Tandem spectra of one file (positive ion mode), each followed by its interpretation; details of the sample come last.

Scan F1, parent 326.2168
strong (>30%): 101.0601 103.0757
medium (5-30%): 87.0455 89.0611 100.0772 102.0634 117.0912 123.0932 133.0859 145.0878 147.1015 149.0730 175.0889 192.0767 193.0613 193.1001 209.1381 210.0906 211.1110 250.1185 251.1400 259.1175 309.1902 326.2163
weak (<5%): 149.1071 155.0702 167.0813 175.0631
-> Fragment formulas: 209.1381 C9H21O5+, 147.1015 C7H15O3+, 103.0757 C5H11O2+, 101.0601 C5H9O2+, 89.0611 C4H9O2+, 87.0455 C4H7O2+. Likely formula C14H28O7 ([M+NH4]+, ion C14H32NO7+). RT = 2.3 min

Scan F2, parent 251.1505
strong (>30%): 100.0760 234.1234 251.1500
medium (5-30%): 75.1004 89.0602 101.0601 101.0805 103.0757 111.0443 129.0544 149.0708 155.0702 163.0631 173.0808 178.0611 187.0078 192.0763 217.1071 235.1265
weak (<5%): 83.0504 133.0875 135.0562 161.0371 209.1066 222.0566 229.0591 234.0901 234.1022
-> Fragments: 234.1234 C12H16N3O2+, 100.0760 C5H10NO+. Likely formula C12H18N4O2 ([M+H]+, ion C12H19N4O2+). RT = 2.5 min

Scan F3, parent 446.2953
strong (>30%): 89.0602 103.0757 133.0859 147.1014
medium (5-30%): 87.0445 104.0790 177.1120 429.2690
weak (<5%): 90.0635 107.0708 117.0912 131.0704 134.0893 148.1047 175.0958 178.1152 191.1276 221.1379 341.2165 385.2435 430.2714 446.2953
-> Assigned ions: 103.0757 C5H11O2+, 89.0602 C4H9O2+. Likely formula C19H40O10 ([M+NH4]+, ion C19H44NO10+). Likely class: Organooxygen compounds. RT = 2.5 min.
Chance of each structure for C19H40O10 [M+NH4]+: 0.50 nonaethylene glycol monomethyl ether, COCCOCCOCCOCCOCCOCCOCCOCCOCCO; 0.50 something else

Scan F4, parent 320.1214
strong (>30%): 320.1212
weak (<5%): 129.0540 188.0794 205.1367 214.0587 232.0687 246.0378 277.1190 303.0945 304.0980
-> Assigned ions: 303.0945 C13H16N2NaO5+, 232.0687 C9H11N3NaO3+, 214.0587 C9H9N3NaO2+. Likely formula C13H19N3O5 ([M+Na]+, ion C13H19N3NaO5+). Likely class: Benzene and substituted derivatives. RT = 2.2 min

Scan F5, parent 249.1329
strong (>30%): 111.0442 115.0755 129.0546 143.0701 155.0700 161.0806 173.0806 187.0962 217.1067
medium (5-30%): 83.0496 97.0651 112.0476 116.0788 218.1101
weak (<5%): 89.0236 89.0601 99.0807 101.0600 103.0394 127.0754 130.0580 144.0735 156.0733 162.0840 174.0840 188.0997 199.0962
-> Main product ions: 161.0806 C7H13O4+, 115.0755 C6H11O2+, 111.0442 C6H7O2+. Likely formula C11H20O6 ([M+H]+, ion C11H21O6+). RT = 2.6 min.
Chance of each structure for C11H20O6 [M+H]+: 0.13 6-O-[2-(2-hydroxyethoxy)ethyl] 1-O-methyl hexanedioate, COC(=O)CCCCC(=O)OCCOCCO (in silico); 0.04 O=C(O)CCCCCC(=O)OCCOCCO (in silico); 0.83 something else

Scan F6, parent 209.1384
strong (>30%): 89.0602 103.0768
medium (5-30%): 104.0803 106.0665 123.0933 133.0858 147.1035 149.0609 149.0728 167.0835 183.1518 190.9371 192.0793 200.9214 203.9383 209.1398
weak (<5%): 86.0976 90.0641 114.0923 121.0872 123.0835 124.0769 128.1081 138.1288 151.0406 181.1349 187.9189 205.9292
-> Main product ions: 103.0768 C5H11O2+, 89.0602 C4H9O2+. Composition C9H21O5+; not identified further. Likely class: Organooxygen compounds. Possibly formed in the source. RT = 2.0 min

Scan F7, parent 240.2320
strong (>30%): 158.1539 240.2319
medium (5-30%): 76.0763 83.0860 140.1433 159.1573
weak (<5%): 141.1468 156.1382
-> Assigned ions: 158.1539 C9H20NO+, 140.1433 C9H18N+, 76.0763 C3H10NO+. Likely formula C15H29NO ([M+H]+, ion C15H30NO+). Likely class: Organonitrogen compounds. RT = 2.3 min.
Chance of each structure for C15H29NO [M+H]+: 0.07 N-(2-cyclohexyloxypropyl)cyclohexanamine, CC(CNC1CCCCC1)OC1CCCCC1; 0.06 1-(dicyclohexylamino)propan-2-ol, CC(O)CN(C1CCCCC1)C1CCCCC1; 0.06 N-(2-cyclohexyloxyethyl)-N-methylcyclohexanamine, CN(CCOC1CCCCC1)C1CCCCC1; 0.81 something else

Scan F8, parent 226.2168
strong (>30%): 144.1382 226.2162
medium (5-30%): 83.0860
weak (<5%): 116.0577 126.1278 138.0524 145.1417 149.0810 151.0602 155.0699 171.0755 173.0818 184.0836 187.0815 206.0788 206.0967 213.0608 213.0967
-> Fragments: 144.1382 C8H18NO+, 126.1278 C8H16N+, 83.0860 C6H11+. Likely formula C14H27NO ([M+H]+, ion C14H28NO+). Likely class: Organonitrogen compounds. RT = 2.4 min.
Chance of each structure for C14H27NO [M+H]+: 0.27 2-(dicyclohexylamino)ethanol, OCCN(C1CCCCC1)C1CCCCC1; 0.05 N-cyclohexyloctanamide, CCCCCCCC(=O)NC1CCCCC1; 0.68 something else

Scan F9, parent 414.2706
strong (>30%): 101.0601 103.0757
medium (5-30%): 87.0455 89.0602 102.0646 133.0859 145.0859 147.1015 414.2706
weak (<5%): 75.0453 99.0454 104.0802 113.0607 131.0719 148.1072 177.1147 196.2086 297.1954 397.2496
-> Main product ions: 103.0757 C5H11O2+, 101.0601 C5H9O2+. Likely formula C18H36O9 ([M+NH4]+, ion C18H40NO9+). RT = 2.6 min.
Chance of each structure for C18H36O9 [M+NH4]+: 0.38 CCOC(=O)CCOCCOCCOCCOCCOCCOCCOC; 0.15 COCCOCCOCCOCCOCCOCCOCCOCCC=O; 0.04 COCCOCCOCCOCCOCCOCCOCCCC(=O)OC (in silico); 0.43 something else

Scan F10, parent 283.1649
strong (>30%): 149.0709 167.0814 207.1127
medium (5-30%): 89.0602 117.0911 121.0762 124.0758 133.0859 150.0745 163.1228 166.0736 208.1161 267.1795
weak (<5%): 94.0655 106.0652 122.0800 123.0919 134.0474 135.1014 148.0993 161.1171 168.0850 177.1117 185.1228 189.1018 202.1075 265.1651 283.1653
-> Peaks explained: 207.1127 C11H15N2O2+, 167.0814 C8H11N2O2+, 149.0709 C8H9N2O+. Likely formula C14H22N2O4 ([M+H]+, ion C14H23N2O4+). Likely class: Benzene and substituted derivatives. RT = 2.2 min

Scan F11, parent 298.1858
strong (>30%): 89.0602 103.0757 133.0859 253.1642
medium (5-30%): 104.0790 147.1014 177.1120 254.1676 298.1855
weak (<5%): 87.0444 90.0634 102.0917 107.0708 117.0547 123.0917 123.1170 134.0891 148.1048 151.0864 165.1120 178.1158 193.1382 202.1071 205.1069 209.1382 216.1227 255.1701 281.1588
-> Likely formula C12H24O7 ([M+NH4]+, ion C12H28NO7+). RT = 2.3 min.
Chance of each structure for C12H24O7 [M+NH4]+: 0.17 COCCOCCOCCOCCOCCOC=O; 0.83 something else

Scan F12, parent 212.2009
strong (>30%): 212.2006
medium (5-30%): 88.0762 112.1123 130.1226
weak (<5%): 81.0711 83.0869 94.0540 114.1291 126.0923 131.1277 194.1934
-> Peaks explained: 130.1226 C7H16NO+, 112.1123 C7H14N+. Likely formula C13H25NO ([M+H]+, ion C13H26NO+). RT = 2.0 min.
Chance of each structure for C13H25NO [M+H]+: 0.09 N-cyclohexyl-N-methylcyclohexanamine oxide, C[N+]([O-])(C1CCCCC1)C1CCCCC1 (in silico); 0.07 2-[cyclohexyl(methyl)amino]cyclohexan-1-ol, CN(C1CCCCC1)C1CCCCC1O; 0.84 something else

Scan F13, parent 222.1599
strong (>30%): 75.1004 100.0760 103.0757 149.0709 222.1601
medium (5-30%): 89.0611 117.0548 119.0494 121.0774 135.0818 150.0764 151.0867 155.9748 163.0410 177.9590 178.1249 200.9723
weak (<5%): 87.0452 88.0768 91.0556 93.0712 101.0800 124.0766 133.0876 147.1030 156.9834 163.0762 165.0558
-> Fragment formulas: 151.0867 C8H11N2O+, 149.0709 C8H9N2O+, 100.0760 C5H10NO+. Likely formula C12H19N3O ([M+H]+, ion C12H20N3O+). Likely class: Benzene and substituted derivatives. RT = 2.0 min.
Chance of each structure for C12H19N3O [M+H]+: 0.12 3-(3-amino-4-methylphenyl)-1,1-diethylurea, CCN(CC)C(=O)Nc1ccc(C)c(N)c1; 0.11 3-(3-amino-2-methylphenyl)-1,1-diethylurea, CCN(CC)C(=O)Nc1cccc(N)c1C; 0.08 3-(5-amino-2-methylphenyl)-1,1-diethylurea, CCN(CC)C(=O)Nc1cc(N)ccc1C; 0.69 something else

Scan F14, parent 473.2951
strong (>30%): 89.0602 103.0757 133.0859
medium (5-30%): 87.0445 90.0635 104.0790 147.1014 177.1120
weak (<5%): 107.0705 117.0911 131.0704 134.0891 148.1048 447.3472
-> Peaks explained: 147.1014 C7H15O3+, 103.0757 C5H11O2+, 89.0602 C4H9O2+. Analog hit: undecaethylene glycol | OCCOCCOCCOCCOCCOCCOCCOCCOCCOCCOCCO | [M+H]+ | delta -30.0106 | -CH2O. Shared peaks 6, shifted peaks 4. So [M+H]+ of C21H44O11. Treat the relationship as a lead only. RT = 2.6 min

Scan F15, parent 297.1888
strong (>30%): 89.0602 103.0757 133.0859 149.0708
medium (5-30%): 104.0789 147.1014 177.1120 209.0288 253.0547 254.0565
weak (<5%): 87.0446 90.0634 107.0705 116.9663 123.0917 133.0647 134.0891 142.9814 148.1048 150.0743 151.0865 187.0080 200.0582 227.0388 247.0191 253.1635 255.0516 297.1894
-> Main product ions: 147.1014 C7H15O3+, 103.0757 C5H11O2+, 89.0602 C4H9O2+. Likely formula C13H28O7 ([M+H]+, ion C13H29O7+). RT = 2.5 min.
Chance of each structure for C13H28O7 [M+H]+: 0.53 hexaethylene glycol monomethyl ether, COCCOCCOCCOCCOCCOCCO; 0.47 something else

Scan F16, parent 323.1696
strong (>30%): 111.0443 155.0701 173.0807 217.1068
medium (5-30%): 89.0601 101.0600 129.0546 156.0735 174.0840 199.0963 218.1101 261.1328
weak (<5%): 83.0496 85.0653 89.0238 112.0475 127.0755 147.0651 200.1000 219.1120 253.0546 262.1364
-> Composition C14H27O8+; not identified further. Likely class: Fatty Acyls. RT = 2.4 min

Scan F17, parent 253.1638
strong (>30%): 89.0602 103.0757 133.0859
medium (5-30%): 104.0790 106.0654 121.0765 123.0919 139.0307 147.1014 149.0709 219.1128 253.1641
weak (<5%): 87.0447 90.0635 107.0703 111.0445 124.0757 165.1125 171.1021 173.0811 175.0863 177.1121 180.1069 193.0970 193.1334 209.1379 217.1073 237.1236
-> Fragments: 147.1014 C7H15O3+, 103.0757 C5H11O2+, 89.0602 C4H9O2+, 87.0447 C4H7O2+. Likely formula C11H24O6 ([M+H]+, ion C11H25O6+). Likely class: Organooxygen compounds. RT = 2.3 min.
Chance of each structure for C11H24O6 [M+H]+: 0.12 2,5,8,11,14-Pentaoxahexadecan-16-ol, COCCOCCOCCOCCOCCO; 0.88 something else

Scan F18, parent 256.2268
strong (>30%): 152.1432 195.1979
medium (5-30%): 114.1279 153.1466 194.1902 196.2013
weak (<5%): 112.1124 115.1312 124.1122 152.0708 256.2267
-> Peaks explained: 194.1902 C13H24N+, 152.1432 C10H18N+. Composition C15H30NO2+; not identified further. RT = 2.3 min

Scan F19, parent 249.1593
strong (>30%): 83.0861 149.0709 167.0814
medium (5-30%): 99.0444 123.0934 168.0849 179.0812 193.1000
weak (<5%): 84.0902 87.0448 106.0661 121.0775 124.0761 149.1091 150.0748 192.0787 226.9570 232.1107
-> Fragment formulas: 167.0814 C8H11N2O2+, 149.0709 C8H9N2O+, 99.0444 C5H7O2+, 83.0861 C6H11+. Likely formula C14H20N2O2 ([M+H]+, ion C14H21N2O2+). Likely class: Benzene and substituted derivatives. RT = 2.2 min

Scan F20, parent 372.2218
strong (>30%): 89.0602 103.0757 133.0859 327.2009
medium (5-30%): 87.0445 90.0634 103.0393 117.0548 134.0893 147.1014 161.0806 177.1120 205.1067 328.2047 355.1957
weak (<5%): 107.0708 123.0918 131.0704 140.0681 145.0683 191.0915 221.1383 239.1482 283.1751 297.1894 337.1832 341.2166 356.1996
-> Likely formula C15H30O9 ([M+NH4]+, ion C15H34NO9+). Likely class: Carboxylic acids and derivatives. RT = 2.3 min.
Chance of each structure for C15H30O9 [M+NH4]+: 0.43 O=C(O)CCOCCOCCOCCOCCOCCOCCO; 0.09 COC(=O)COCCOCCOCCOCCOCCOCCO; 0.48 something else

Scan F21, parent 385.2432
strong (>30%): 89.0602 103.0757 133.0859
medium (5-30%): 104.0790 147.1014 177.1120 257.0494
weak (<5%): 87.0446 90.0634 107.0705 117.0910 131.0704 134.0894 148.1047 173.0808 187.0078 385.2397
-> Fragment formulas: 177.1120 C8H17O4+, 147.1014 C7H15O3+, 103.0757 C5H11O2+, 89.0602 C4H9O2+, 87.0446 C4H7O2+. Composition C17H37O9+; not identified further. Likely class: Organooxygen compounds. RT = 2.4 min

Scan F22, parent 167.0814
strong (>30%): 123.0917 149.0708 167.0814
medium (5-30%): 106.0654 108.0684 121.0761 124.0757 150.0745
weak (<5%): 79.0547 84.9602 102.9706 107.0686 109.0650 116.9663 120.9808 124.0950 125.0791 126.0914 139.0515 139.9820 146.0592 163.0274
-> Fragments: 149.0708 C8H9N2O+, 123.0917 C7H11N2+, 106.0654 C7H8N+. Composition C8H11N2O2+; not identified further. RT = 2.0 min

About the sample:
Source: Homo sapiens
Instrument: Q Exactive
Study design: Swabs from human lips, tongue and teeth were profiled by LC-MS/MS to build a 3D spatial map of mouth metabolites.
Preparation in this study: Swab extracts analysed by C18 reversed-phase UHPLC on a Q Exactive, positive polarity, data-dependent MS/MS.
Material: mouth swab
Method: C18 RP-UHPLC, Q Exactive, positive mode
Study: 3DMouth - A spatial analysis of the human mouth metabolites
Tags: Human, Swab, Mouth, Teeth
